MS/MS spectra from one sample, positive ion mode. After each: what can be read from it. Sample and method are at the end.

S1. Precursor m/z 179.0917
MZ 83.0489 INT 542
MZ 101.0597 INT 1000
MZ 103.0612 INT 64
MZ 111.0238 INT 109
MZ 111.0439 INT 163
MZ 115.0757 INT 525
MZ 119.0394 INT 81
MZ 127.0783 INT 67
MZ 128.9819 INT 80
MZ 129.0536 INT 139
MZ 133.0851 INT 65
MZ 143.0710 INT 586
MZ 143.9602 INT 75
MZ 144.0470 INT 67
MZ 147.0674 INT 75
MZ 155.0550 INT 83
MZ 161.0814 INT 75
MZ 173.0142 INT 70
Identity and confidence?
Ion C7H15O5+, likely [M+H]+ of C7H14O5; structure open. Observed at 0.9 min.
Annotated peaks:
- 83.0489 C5H7O+
- 101.0597 C5H9O2+
- 111.0439 C6H7O2+
- 115.0757 C6H11O2+
- 129.0536 C6H9O3+
- 133.0851 C6H13O3+
- 143.0710 C7H11O3+
- 161.0814 C7H13O4+

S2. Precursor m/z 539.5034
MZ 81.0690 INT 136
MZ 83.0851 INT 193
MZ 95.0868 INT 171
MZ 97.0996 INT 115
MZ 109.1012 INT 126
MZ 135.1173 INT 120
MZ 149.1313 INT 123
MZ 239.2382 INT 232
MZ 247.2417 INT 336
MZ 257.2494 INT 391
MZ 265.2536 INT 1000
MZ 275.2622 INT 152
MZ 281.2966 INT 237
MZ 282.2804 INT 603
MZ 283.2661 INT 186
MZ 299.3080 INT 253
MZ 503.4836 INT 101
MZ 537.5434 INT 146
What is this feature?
The ion is C34H67O4+. Likely class: Fatty Acyls. Observed at 9.6 min.
Annotated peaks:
- 81.0690 C6H9+
- 83.0851 C6H11+
- 95.0868 C7H11+
- 109.1012 C8H13+
- 135.1173 C10H15+
- 239.2382 C16H31O+
- 247.2417 C18H31+
- 257.2494 C16H33O2+
- 265.2536 C18H33O+
- 503.4836 C34H63O2+

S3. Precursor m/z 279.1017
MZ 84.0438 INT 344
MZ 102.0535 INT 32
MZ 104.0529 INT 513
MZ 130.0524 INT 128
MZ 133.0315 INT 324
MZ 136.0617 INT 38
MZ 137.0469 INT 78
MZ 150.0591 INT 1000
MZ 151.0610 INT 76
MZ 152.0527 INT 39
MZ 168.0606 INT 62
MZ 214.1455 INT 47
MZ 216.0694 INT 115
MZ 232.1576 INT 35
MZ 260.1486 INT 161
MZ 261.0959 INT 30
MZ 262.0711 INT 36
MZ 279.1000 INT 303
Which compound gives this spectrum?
Formula C10H18N2O5S, ion [M+H]+. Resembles gamma-Glutamylmethionine (C(CSC)C(N=C(O)CCC(N)C(=O)O)C(=O)O) but not peak for peak; possibly an isomer. Compound class: Organic acids and derivatives / Carboxylic acids and derivatives. Observed at 0.9 min.
Annotated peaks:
- 84.0438 C4H6NO+
- 104.0529 C4H10NS+
- 130.0524 C8H6N2+•
- 133.0315 C5H9O2S+
- 150.0591 C5H12NO2S+
- 216.0694 C9H14NO3S+
- 279.1000 C10H19N2O5S+ (precursor)

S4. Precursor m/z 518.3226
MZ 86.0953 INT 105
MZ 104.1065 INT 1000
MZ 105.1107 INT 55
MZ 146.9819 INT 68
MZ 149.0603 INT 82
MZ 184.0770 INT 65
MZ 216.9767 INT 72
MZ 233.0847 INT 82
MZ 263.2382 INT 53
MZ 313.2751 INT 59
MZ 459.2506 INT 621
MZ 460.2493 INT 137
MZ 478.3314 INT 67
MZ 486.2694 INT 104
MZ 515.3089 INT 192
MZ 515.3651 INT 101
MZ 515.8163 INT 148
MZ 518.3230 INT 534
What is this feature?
Level 3: C24H50NO7P | [M+Na]+ | LPC 16:0 or isomer. Branching and the place of the chain on the backbone are not determined. (lysophosphatidylcholine). Observed at 5.1 min.
Annotated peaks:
- 86.0953 C5H12N+
- 104.1065 C5H14NO+
- 146.9819 C2H5NaO4P+
- 313.2751 C19H37O3+
- 459.2506 C21H41NaO7P+
- 518.3230 C24H50NNaO7P+ (precursor)

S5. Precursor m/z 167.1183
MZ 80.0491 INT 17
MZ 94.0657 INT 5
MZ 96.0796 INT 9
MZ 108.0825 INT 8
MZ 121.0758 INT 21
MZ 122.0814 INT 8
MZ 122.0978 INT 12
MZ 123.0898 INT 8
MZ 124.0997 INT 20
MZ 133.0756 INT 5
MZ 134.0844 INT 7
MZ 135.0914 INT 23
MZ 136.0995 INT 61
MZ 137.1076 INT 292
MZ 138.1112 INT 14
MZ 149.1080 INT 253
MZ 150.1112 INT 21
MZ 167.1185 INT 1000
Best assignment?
Ion C9H15N2O+, likely [M+H]+ of C9H14N2O; structure open. Likely class: Diazines. Observed at 2.6 min.
Annotated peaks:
- 80.0491 C5H6N+
- 121.0758 C7H9N2+
- 122.0978 C8H12N+
- 135.0914 C8H11N2+
- 136.0995 C8H12N2+•
- 137.1076 C8H13N2+
- 149.1080 C9H13N2+
- 167.1185 C9H15N2O+ (precursor)
Candidates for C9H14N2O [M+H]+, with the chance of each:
- 2-(3,5,6-trimethylpyrazin-2-yl)ethanol, Cc1nc(C)c(CCO)nc1C: 18%
- something else: 82%

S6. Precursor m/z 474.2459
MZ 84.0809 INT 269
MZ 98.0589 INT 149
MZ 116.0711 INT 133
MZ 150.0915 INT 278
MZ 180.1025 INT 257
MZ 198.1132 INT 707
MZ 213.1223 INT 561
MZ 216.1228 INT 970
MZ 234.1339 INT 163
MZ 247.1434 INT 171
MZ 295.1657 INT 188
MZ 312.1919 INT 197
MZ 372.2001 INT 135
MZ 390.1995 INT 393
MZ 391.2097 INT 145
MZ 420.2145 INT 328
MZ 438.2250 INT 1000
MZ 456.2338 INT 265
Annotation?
Ion C21H36N3O9+, likely [M+H]+ of C21H35N3O9; structure open. Observed at 2.5 min.
Annotated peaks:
- 84.0809 C5H10N+
- 98.0589 C5H8NO+
- 116.0711 C5H10NO2+
- 150.0915 C9H12NO+
- 180.1025 C10H14NO2+
- 198.1132 C10H16NO3+
- 213.1223 C10H17N2O3+
- 216.1228 C10H18NO4+
- 234.1339 C10H20NO5+
- 247.1434 C14H19N2O2+
- 295.1657 C15H23N2O4+
- 312.1919 C15H26N3O4+
- 390.1995 C17H30N2O8+•
- 391.2097 C17H31N2O8+
- 420.2145 C21H30N3O6+
- 438.2250 C21H32N3O7+
- 456.2338 C21H34N3O8+
Candidates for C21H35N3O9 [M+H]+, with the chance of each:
- CC(C)C(NCC(=O)C(O)C(O)C(O)CO)C(=O)N1CCCC1C(=O)N1CCCC1C(=O)O (in silico): 21%
- something else: 79%

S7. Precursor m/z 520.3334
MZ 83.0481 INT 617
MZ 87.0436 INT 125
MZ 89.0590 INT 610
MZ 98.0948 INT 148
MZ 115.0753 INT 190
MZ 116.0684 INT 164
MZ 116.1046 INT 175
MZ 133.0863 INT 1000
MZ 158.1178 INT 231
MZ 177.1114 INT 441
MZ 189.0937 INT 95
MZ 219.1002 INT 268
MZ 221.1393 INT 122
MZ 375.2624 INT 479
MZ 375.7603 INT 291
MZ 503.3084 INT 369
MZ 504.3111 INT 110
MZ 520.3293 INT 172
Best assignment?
The ion is C22H50NO12+. Observed at 2.8 min.
Annotated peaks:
- 83.0481 C5H7O+
- 87.0436 C4H7O2+
- 89.0590 C4H9O2+
- 115.0753 C6H11O2+
- 133.0863 C6H13O3+
- 158.1178 C8H16NO2+
- 177.1114 C8H17O4+
- 219.1002 C13H15O3+
- 221.1393 C10H21O5+
- 503.3084 C22H47O12+
- 520.3293 C22H50NO12+ (precursor)

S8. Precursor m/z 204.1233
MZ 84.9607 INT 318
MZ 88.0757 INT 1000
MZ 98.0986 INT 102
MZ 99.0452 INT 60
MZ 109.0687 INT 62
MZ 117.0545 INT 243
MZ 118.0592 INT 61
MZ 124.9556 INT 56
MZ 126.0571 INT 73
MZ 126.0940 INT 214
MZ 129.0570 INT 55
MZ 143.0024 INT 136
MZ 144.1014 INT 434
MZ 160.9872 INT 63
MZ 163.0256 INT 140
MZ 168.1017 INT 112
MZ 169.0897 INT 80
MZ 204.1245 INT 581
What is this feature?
The ion is C9H18NO4+. Observed at 2.1 min.
Annotated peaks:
- 88.0757 C4H10NO+
- 99.0452 C5H7O2+
- 117.0545 C5H9O3+
- 144.1014 C7H14NO2+
- 168.1017 C9H14NO2+
- 204.1245 C9H18NO4+ (precursor)

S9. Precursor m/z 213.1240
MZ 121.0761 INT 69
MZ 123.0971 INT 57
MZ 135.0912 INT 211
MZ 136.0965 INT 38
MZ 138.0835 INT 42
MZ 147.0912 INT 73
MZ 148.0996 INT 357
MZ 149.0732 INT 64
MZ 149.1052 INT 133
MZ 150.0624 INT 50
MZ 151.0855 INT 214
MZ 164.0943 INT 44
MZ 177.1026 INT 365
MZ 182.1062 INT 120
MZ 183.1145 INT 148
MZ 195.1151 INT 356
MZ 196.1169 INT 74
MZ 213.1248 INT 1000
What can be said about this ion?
Ion C10H17N2O3+, likely [M+H]+ of C10H16N2O3; structure open. Likely class: Diazines. Observed at 2.5 min.
Annotated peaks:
- 121.0761 C7H9N2+
- 135.0912 C8H11N2+
- 147.0912 C9H11N2+
- 148.0996 C9H12N2+•
- 151.0855 C8H11N2O+
- 164.0943 C9H12N2O+•
- 177.1026 C10H13N2O+
- 182.1062 C9H14N2O2+•
- 213.1248 C10H17N2O3+ (precursor)
Candidates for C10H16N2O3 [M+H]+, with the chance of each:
- OCCc1cnc(CCO)c(CCO)n1 (in silico): 13%
- 2-[2,6-bis(2-hydroxyethyl)pyrimidin-4-yl]ethanol, OCCc1cc(CCO)nc(CCO)n1: 11%
- something else: 76%

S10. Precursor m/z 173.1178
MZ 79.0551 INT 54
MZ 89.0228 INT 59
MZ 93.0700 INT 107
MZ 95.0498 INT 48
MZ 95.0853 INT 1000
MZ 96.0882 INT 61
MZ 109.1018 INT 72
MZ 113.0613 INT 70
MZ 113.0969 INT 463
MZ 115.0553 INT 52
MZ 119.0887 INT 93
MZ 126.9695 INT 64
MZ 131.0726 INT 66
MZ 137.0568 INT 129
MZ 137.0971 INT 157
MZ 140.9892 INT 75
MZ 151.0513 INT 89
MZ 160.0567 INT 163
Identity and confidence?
Ion C9H17O3+, likely [M+H]+ of C9H16O3; structure open. Observed at 3.2 min.
Annotated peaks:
- 79.0551 C6H7+
- 89.0228 C3H5O3+
- 93.0700 C7H9+
- 95.0498 C6H7O+
- 95.0853 C7H11+
- 109.1018 C8H13+
- 113.0969 C7H13O+
- 137.0971 C9H13O+

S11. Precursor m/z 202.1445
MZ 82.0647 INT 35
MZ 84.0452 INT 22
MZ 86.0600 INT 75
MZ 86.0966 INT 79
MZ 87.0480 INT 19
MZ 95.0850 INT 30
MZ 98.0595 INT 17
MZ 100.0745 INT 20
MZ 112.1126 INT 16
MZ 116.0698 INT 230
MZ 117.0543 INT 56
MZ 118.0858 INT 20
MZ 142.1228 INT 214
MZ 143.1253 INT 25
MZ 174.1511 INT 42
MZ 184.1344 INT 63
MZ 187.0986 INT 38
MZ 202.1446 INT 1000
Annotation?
The ion is C10H20NO3+. Observed at 2.8 min.
Annotated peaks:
- 82.0647 C5H8N+
- 84.0452 C4H6NO+
- 86.0600 C4H8NO+
- 86.0966 C5H12N+
- 95.0850 C7H11+
- 98.0595 C5H8NO+
- 100.0745 C5H10NO+
- 112.1126 C7H14N+
- 116.0698 C5H10NO2+
- 117.0543 C5H9O3+
- 118.0858 C5H12NO2+
- 142.1228 C8H16NO+
- 184.1344 C10H18NO2+
- 202.1446 C10H20NO3+ (precursor)

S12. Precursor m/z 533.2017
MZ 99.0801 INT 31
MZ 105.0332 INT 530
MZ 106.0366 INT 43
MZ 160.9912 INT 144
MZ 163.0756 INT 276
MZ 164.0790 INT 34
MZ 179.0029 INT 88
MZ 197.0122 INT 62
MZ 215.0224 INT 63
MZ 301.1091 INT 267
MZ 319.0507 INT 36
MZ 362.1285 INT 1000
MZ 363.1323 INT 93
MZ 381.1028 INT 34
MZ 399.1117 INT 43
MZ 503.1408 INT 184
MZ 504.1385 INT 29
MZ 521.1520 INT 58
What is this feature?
Not annotated. Observed at 5.5 min.

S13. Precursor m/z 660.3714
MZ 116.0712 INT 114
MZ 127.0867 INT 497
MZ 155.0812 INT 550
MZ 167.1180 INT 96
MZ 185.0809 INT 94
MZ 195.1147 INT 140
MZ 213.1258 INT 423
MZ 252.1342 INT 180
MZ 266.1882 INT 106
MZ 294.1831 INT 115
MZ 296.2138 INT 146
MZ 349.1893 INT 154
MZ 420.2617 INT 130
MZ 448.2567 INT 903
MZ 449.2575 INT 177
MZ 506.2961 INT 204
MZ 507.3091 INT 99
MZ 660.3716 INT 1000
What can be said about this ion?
Ion C32H50N7O8+, likely [M+H]+ of C32H49N7O8; structure open. Likely class: Polypeptides. Observed at 2.7 min.
Annotated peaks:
- 116.0712 C5H10NO2+
- 127.0867 C6H11N2O+
- 155.0812 C7H11N2O2+
- 167.1180 C9H15N2O+
- 213.1258 C13H15N3+•
- 252.1342 C12H18N3O3+
- 660.3716 C32H50N7O8+ (precursor)
Candidates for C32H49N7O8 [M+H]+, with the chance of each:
- CC(C)C(NC(=O)C1CCCN1C(=O)C1CCCN1C(=O)C1CCCN1C(=O)CN)C(=O)N1CCCC1C(=O)N1CCCC1C(=O)O (in silico): 15%
- something else: 85%

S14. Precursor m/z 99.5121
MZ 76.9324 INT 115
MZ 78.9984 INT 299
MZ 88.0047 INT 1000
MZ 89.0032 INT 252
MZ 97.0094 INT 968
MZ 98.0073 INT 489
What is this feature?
No confident match or formula. Observed at 8.5 min.

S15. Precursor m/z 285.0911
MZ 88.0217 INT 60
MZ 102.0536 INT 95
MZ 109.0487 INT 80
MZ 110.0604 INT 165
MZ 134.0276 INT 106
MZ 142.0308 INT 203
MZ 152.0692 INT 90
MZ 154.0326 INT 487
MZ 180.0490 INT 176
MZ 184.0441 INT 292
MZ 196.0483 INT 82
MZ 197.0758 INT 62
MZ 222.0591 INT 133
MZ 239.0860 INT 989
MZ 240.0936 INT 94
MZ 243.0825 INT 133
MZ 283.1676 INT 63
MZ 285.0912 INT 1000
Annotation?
Ion C12H17N2O4S+, likely [M+H]+ of C12H16N2O4S; structure open. Likely class: Carboxylic acids and derivatives. Observed at 2.4 min.
Annotated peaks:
- 88.0217 C3H6NS+
- 109.0487 C3H9O4+
- 110.0604 C6H8NO+
- 134.0276 C4H8NO2S+
- 154.0326 C7H8NOS+
- 180.0490 C9H10NOS+
- 184.0441 C8H10NO2S+
- 197.0758 C9H13N2OS+
- 222.0591 C11H12NO2S+
- 239.0860 C11H15N2O2S+
- 285.0912 C12H17N2O4S+ (precursor)
Candidates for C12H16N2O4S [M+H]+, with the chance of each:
- CC(=O)Nc1ccc(O)c(SCCC(N)C(=O)O)c1 (in silico): 20%
- something else: 80%

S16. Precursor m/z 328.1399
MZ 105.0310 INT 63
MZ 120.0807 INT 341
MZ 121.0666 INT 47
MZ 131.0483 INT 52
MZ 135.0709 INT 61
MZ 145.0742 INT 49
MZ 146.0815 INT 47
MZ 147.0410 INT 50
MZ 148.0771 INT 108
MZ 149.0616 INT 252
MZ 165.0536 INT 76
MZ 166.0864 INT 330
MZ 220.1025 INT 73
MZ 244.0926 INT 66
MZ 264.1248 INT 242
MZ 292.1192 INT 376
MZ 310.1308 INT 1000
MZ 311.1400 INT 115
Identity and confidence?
Ion C15H22NO7+, likely [M+H]+ of C15H21NO7; structure open. Likely class: Carboxylic acids and derivatives. Observed at 1.1 min.
Annotated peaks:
- 120.0807 C8H10N+
- 131.0483 C9H7O+
- 146.0815 C6H12NO3+
- 165.0536 C9H9O3+
- 166.0864 C9H12NO2+
- 264.1248 C14H18NO4+
- 292.1192 C15H18NO5+
- 310.1308 C15H20NO6+

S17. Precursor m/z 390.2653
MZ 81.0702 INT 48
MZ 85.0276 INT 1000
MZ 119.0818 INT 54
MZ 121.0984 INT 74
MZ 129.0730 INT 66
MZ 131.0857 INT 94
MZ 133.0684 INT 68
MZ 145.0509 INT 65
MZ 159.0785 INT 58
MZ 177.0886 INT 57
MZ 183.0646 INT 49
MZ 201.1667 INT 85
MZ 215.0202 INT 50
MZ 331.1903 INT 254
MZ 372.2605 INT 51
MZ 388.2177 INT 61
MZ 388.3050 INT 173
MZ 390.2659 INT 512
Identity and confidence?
The ion is C23H36NO4+. Likely class: Fatty Acyls. Observed at 4.1 min.
Annotated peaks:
- 81.0702 C6H9+
- 85.0276 C4H5O2+
- 131.0857 C10H11+
- 183.0646 C9H11O4+
- 331.1903 C20H27O4+
- 390.2659 C23H36NO4+ (precursor)

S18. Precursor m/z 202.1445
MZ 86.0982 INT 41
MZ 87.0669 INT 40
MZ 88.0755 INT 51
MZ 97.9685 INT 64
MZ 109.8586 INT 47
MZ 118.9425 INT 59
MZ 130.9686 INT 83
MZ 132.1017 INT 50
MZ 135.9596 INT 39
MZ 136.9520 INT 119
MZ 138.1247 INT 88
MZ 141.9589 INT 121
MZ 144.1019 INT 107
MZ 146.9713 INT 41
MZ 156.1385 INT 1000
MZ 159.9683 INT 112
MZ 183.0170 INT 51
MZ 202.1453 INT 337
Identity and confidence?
Ion C10H20NO3+, likely [M+H]+ of C10H19NO3; structure open. Likely class: Carboxylic acids and derivatives. Observed at 1.5 min.
Annotated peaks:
- 88.0755 C4H10NO+
- 132.1017 C6H14NO2+
- 144.1019 C7H14NO2+
- 156.1385 C9H18NO+
- 202.1453 C10H20NO3+ (precursor)

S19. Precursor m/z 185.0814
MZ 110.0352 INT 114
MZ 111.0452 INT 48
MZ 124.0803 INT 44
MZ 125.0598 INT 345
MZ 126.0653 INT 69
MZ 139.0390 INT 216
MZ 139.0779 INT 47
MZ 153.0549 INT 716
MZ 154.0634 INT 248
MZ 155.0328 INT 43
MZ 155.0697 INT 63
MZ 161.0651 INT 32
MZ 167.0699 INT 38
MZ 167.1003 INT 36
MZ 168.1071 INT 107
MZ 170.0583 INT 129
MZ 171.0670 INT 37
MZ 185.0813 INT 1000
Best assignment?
Formula C9H12O4, ion [M+H]+. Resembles 3,4,5-Trimethoxyphenol (COc1cc(O)cc(OC)c1OC) but not peak for peak; possibly an isomer. Class: Phenols. Observed at 2.7 min.
Annotated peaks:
- 110.0352 C6H6O2+•
- 111.0452 C6H7O2+
- 125.0598 C7H9O2+
- 139.0390 C7H7O3+
- 153.0549 C8H9O3+
- 154.0634 C8H10O3+•
- 155.0328 C7H7O4+
- 170.0583 C8H10O4+•
- 185.0813 C9H13O4+ (precursor)

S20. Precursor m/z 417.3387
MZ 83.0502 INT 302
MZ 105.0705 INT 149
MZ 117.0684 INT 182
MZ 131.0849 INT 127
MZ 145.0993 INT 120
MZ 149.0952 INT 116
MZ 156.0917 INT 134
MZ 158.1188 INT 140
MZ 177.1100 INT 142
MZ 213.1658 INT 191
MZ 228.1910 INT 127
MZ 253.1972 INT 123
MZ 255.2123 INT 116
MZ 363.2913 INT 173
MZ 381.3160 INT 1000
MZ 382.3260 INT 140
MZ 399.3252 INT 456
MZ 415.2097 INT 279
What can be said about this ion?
The ion is C27H45O3+. Likely class: Steroids and steroid derivatives. Observed at 4.0 min.
Annotated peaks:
- 83.0502 C5H7O+
- 105.0705 C8H9+
- 131.0849 C10H11+
- 149.0952 C10H13O+
- 255.2123 C19H27+
- 363.2913 C23H39O3+
- 381.3160 C27H41O+
- 382.3260 C27H42O+•
- 399.3252 C27H43O2+
Candidates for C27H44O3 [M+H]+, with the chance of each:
- Calcitriol, C=C1C(=CC=C2CCCC3(C)C2CCC3C(C)CCCC(C)(C)O)CC(O)CC1O: 24%
- Secalciferol, C=C1CCC(O)CC1=CC=C1CCCC2(C)C1CCC2C(C)CCC(O)C(C)(C)O: 18%
- epoxy-7alpha-hydroxycholesterol, CC(CCC1OC1(C)C)C1CCC2C3C(O)C=C4CC(O)CCC4(C)C3CCC12C: 18%
- Tacalcitol, C=C1C(=CC=C2CCCC3(C)C2CCC3C(C)CCC(O)C(C)C)CC(O)CC1O: 7%
- something else: 33%

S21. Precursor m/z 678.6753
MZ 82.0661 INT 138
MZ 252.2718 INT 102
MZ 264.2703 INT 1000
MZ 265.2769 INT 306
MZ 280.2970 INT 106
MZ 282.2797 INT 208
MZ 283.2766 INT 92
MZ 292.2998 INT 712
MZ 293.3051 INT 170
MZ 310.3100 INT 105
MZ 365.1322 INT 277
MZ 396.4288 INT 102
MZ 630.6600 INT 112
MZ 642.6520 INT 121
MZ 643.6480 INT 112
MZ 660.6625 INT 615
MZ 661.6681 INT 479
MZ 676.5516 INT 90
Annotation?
Fragments are those of a ceramide. Mass fits Cer 44:1;O2, C44H87NO3, as [M+H]+. Observed at 9.6 min.
Annotated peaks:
- 82.0661 C5H8N+
- 264.2703 C18H34N+
- 282.2797 C18H36NO+
- 292.2998 C20H38N+
- 310.3100 C20H40NO+
- 630.6600 C43H84NO+
- 642.6520 C44H84NO+
- 660.6625 C44H86NO2+

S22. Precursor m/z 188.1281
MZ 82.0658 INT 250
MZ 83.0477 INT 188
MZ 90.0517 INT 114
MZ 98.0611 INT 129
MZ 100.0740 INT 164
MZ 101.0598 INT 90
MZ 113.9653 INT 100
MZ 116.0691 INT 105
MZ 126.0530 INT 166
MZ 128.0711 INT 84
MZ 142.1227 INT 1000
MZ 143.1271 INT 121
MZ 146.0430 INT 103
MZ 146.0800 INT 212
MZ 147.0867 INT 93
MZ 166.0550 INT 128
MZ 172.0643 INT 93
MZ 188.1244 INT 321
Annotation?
Ion C9H18NO3+, likely [M+H]+ of C9H17NO3; structure open. Observed at 0.7 min.
Annotated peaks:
- 82.0658 C5H8N+
- 98.0611 C5H8NO+
- 101.0598 C5H9O2+
- 128.0711 C6H10NO2+
- 142.1227 C8H16NO+

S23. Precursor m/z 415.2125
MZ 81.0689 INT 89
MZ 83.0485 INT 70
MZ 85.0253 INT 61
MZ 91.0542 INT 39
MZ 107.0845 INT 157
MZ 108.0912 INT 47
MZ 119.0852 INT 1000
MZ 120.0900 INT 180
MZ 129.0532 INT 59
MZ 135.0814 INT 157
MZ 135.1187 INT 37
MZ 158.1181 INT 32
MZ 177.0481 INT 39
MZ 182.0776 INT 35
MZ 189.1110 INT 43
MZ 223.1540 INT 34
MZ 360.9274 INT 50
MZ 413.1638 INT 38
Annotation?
The ion is C24H31O6+. Observed at 4.4 min.
Annotated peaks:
- 81.0689 C6H9+
- 83.0485 C5H7O+
- 107.0845 C8H11+
- 119.0852 C9H11+
- 135.0814 C9H11O+
- 189.1110 C9H17O4+

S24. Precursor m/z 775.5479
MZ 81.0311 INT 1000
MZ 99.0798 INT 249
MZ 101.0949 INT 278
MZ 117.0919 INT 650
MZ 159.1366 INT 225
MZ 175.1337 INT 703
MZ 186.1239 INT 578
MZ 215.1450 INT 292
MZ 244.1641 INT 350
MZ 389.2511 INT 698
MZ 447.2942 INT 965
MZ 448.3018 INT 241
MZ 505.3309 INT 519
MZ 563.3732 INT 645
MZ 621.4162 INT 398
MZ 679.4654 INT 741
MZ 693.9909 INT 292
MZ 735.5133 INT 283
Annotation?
No confident match or formula. Observed at 8.4 min.

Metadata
Species: Homo sapiens
Acquired on: maXis
Sample metadata: material: stool; clinical group: rotavirus vaccine responder; recent antibiotic use: <1 week; extract: ethanol extraction
Data set: CMI - UVA Fecal Metabolomics 10.11.2018
Keywords: CMI, GNPS, Fecal, Metabolomics
